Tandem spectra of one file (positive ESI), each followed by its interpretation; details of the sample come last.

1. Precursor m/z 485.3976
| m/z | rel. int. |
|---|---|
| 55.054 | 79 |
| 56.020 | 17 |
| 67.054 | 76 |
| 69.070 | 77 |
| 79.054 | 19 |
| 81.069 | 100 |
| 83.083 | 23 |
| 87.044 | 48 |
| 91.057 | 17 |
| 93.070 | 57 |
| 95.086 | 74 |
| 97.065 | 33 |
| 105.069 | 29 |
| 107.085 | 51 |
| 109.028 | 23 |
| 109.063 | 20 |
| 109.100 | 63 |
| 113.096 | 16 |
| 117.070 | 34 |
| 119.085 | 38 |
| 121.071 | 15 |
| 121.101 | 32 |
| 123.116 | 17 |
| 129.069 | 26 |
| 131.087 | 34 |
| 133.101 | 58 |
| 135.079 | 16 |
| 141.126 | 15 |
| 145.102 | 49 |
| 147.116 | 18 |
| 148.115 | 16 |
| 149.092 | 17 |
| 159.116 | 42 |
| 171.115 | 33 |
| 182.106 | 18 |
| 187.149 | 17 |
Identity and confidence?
Ion formula C32H53O3+; adduct and structure open. RT 278 s.
Peak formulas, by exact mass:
  55.054 C4H7+
  67.054 C5H7+
  69.070 C5H9+
  79.054 C6H7+
  81.069 C6H9+
  87.044 C4H7O2+
  93.070 C7H9+
  95.086 C7H11+
  97.065 C6H9O+
  105.069 C8H9+
  107.085 C8H11+
  109.028 C6H5O2+
  109.063 C7H9O+
  109.100 C8H13+
  113.096 C7H13O+
  117.070 C9H9+
  119.085 C9H11+
  121.101 C9H13+
  123.116 C9H15+
  129.069 C10H9+
  131.087 C10H11+
  133.101 C10H13+
  135.079 C9H11O+
  145.102 C11H13+
  147.116 C11H15+
  159.116 C12H15+
  187.149 C14H19+

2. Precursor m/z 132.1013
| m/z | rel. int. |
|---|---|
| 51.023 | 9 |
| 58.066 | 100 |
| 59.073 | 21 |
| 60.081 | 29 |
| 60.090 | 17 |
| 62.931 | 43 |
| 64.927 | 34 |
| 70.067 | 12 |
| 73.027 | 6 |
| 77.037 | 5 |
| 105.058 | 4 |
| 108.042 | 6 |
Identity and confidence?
Ion formula C6H14NO2+; adduct and structure open. RT 312 s.
Candidates, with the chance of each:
  Beta-alanine betaine, C[N+](C)(C)CCC(=O)[O-] as [M]+, p=26%
  Alanine betaine, CC(C(=O)[O-])[N+](C)(C)C as [M+H]+, p=6%
  (3-hydroxy-2-oxopropyl)-trimethylazanium, C[N+](C)(C)CC(=O)CO as [M]+, p=6%
  (2-methoxy-2-oxoethyl)-trimethylazanium, COC(=O)C[N+](C)(C)C as [M]+, p=4%
  none of these, p=58%
Peak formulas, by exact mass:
  51.023 C4H3+ (loss of C2H11NO2)
  58.066 C3H8N+ (loss of C3H6O2)
  60.081 C3H10N+ (loss of C3H4O2)
  73.027 C3H5O2+ (loss of C3H9N)

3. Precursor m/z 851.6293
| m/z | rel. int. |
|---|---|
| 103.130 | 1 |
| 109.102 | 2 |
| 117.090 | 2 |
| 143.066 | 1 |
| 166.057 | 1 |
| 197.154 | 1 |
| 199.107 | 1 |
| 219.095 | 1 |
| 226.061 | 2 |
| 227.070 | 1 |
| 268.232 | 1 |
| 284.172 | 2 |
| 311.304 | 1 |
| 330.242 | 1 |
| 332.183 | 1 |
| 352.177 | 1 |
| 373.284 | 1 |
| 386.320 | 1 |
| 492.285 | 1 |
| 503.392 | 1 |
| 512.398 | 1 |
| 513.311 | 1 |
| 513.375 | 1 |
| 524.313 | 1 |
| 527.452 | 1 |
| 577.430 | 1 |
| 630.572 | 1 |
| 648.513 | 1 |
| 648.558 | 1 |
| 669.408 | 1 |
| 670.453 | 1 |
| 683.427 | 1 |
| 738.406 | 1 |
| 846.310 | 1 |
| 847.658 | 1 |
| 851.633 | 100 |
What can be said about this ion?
Unassigned. RT 287 s.

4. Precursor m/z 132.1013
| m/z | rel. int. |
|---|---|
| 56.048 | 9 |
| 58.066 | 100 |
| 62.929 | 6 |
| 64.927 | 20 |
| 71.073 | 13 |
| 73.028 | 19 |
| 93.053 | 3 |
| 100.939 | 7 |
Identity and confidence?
Ion formula C6H14NO2+; adduct and structure open. RT 316 s.
Candidates, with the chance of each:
  Beta-alanine betaine, C[N+](C)(C)CCC(=O)[O-] as [M]+, p=26%
  Alanine betaine, CC(C(=O)[O-])[N+](C)(C)C as [M+H]+, p=6%
  (3-hydroxy-2-oxopropyl)-trimethylazanium, C[N+](C)(C)CC(=O)CO as [M]+, p=6%
  (2-methoxy-2-oxoethyl)-trimethylazanium, COC(=O)C[N+](C)(C)C as [M]+, p=4%
  none of these, p=58%
Peak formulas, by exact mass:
  58.066 C3H8N+ (loss of C3H6O2)
  73.028 C3H5O2+ (loss of C3H9N)

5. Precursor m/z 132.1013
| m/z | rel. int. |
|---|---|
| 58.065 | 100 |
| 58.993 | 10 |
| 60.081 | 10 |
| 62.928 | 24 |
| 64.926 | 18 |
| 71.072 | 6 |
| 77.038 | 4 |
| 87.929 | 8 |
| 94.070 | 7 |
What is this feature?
Ion formula C6H14NO2+; adduct and structure open. RT 313 s.
Candidates, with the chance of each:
  Beta-alanine betaine, C[N+](C)(C)CCC(=O)[O-] as [M]+, p=26%
  Alanine betaine, CC(C(=O)[O-])[N+](C)(C)C as [M+H]+, p=6%
  (3-hydroxy-2-oxopropyl)-trimethylazanium, C[N+](C)(C)CC(=O)CO as [M]+, p=6%
  (2-methoxy-2-oxoethyl)-trimethylazanium, COC(=O)C[N+](C)(C)C as [M]+, p=4%
  none of these, p=58%
Peak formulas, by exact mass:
  58.065 C3H8N+ (loss of C3H6O2)
  60.081 C3H10N+ (loss of C3H4O2)

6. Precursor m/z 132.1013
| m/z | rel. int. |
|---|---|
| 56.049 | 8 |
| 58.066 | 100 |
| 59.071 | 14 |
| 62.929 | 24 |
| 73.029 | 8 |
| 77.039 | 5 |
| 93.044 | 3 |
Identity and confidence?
Ion formula C6H14NO2+; adduct and structure open. RT 307 s.
Candidates, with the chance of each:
  Beta-alanine betaine, C[N+](C)(C)CCC(=O)[O-] as [M]+, p=26%
  Alanine betaine, CC(C(=O)[O-])[N+](C)(C)C as [M+H]+, p=6%
  (3-hydroxy-2-oxopropyl)-trimethylazanium, C[N+](C)(C)CC(=O)CO as [M]+, p=6%
  (2-methoxy-2-oxoethyl)-trimethylazanium, COC(=O)C[N+](C)(C)C as [M]+, p=4%
  none of these, p=58%
Peak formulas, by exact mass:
  56.049 C3H6N+ (loss of C3H8O2)
  58.066 C3H8N+ (loss of C3H6O2)
  73.029 C3H5O2+ (loss of C3H9N)

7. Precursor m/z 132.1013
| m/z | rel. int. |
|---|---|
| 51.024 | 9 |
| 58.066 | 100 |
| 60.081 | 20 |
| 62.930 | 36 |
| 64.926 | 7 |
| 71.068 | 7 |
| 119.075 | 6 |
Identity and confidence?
Ion formula C6H14NO2+; adduct and structure open. RT 310 s.
Candidates, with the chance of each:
  Beta-alanine betaine, C[N+](C)(C)CCC(=O)[O-] as [M]+, p=26%
  Alanine betaine, CC(C(=O)[O-])[N+](C)(C)C as [M+H]+, p=6%
  (3-hydroxy-2-oxopropyl)-trimethylazanium, C[N+](C)(C)CC(=O)CO as [M]+, p=6%
  (2-methoxy-2-oxoethyl)-trimethylazanium, COC(=O)C[N+](C)(C)C as [M]+, p=4%
  none of these, p=58%
Peak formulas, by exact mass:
  51.024 C4H3+ (loss of C2H11NO2)
  58.066 C3H8N+ (loss of C3H6O2)
  60.081 C3H10N+ (loss of C3H4O2)

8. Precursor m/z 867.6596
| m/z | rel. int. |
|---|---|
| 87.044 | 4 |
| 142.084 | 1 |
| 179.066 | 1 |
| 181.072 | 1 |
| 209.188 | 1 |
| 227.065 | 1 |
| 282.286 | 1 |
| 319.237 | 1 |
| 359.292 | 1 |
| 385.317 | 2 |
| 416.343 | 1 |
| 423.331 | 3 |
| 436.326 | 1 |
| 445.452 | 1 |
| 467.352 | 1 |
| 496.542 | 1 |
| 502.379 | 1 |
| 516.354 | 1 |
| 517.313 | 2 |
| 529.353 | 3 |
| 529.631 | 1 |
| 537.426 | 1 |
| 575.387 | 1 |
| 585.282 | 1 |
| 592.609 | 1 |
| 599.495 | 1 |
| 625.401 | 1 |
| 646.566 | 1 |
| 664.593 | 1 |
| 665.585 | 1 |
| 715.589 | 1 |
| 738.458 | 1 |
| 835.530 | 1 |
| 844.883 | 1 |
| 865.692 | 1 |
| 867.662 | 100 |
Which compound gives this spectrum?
Unassigned. RT 319 s.

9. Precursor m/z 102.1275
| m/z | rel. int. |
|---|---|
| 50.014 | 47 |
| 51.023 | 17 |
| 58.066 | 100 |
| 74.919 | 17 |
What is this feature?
C6H16N+; most likely C6H15N as [M+H]+. No structure assigned. RT 279 s.
Candidates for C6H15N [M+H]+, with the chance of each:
  Triethylamine, CCN(CC)CC, p=38%
  1,3-Dimethylbutylamine, CC(C)CC(C)N, p=9%
  N,N-dimethylbutylamine, CCCCN(C)C, p=8%
  hexylamine, CCCCCCN, p=7%
  none of these, p=38%
Peak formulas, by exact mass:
  58.066 C3H8N+ (loss of C3H8)

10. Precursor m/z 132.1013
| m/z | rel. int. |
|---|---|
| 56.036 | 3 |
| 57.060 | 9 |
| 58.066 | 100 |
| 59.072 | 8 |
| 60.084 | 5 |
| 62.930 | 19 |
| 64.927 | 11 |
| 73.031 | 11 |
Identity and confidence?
Ion formula C6H14NO2+; adduct and structure open. RT 320 s.
Candidates, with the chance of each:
  Beta-alanine betaine, C[N+](C)(C)CCC(=O)[O-] as [M]+, p=26%
  Alanine betaine, CC(C(=O)[O-])[N+](C)(C)C as [M+H]+, p=6%
  (3-hydroxy-2-oxopropyl)-trimethylazanium, C[N+](C)(C)CC(=O)CO as [M]+, p=6%
  (2-methoxy-2-oxoethyl)-trimethylazanium, COC(=O)C[N+](C)(C)C as [M]+, p=4%
  none of these, p=58%
Peak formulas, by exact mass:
  58.066 C3H8N+ (loss of C3H6O2)

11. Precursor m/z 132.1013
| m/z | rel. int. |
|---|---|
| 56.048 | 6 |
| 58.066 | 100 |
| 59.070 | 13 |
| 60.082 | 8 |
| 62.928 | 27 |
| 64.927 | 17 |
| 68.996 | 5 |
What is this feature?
Ion formula C6H14NO2+; adduct and structure open. RT 315 s.
Candidates, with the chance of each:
  Beta-alanine betaine, C[N+](C)(C)CCC(=O)[O-] as [M]+, p=26%
  Alanine betaine, CC(C(=O)[O-])[N+](C)(C)C as [M+H]+, p=6%
  (3-hydroxy-2-oxopropyl)-trimethylazanium, C[N+](C)(C)CC(=O)CO as [M]+, p=6%
  (2-methoxy-2-oxoethyl)-trimethylazanium, COC(=O)C[N+](C)(C)C as [M]+, p=4%
  none of these, p=58%
Peak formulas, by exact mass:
  56.048 C3H6N+ (loss of C3H8O2)
  58.066 C3H8N+ (loss of C3H6O2)
  60.082 C3H10N+ (loss of C3H4O2)

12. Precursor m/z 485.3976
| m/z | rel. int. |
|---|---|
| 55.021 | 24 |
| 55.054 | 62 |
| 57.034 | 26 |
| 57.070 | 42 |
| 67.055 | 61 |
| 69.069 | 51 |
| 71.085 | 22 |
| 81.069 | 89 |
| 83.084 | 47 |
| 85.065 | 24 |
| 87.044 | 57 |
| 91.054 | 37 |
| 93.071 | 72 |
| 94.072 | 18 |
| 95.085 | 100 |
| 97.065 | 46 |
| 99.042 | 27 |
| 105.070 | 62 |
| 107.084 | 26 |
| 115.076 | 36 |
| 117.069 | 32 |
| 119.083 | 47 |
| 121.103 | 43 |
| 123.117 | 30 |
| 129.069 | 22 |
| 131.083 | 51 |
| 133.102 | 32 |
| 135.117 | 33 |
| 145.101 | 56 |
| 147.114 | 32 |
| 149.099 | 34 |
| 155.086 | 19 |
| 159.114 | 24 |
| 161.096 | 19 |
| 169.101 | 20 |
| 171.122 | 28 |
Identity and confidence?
Ion formula C32H53O3+; adduct and structure open. RT 278 s.
Peak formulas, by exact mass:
  55.054 C4H7+
  57.034 C3H5O+
  57.070 C4H9+
  67.055 C5H7+
  69.069 C5H9+
  71.085 C5H11+
  81.069 C6H9+
  85.065 C5H9O+
  87.044 C4H7O2+
  91.054 C7H7+
  93.071 C7H9+
  95.085 C7H11+
  97.065 C6H9O+
  99.042 C5H7O2+
  105.070 C8H9+
  107.084 C8H11+
  115.076 C6H11O2+
  117.069 C9H9+
  123.117 C9H15+
  129.069 C10H9+
  133.102 C10H13+
  135.117 C10H15+
  145.101 C11H13+
  155.086 C12H11+
  161.096 C11H13O+
  169.101 C13H13+

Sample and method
Study organism: Marine sponges, algae and tunicates
Study design: The study prioritised one sponge extract containing a new alkaloid family.
Extract: n-BuOH partition of EtOH extract
Method: UPLC-QTOF MS/MS, Agilent 6545
Material: marine sponge n-BuOH extract
Study: Marine Specimens Lab
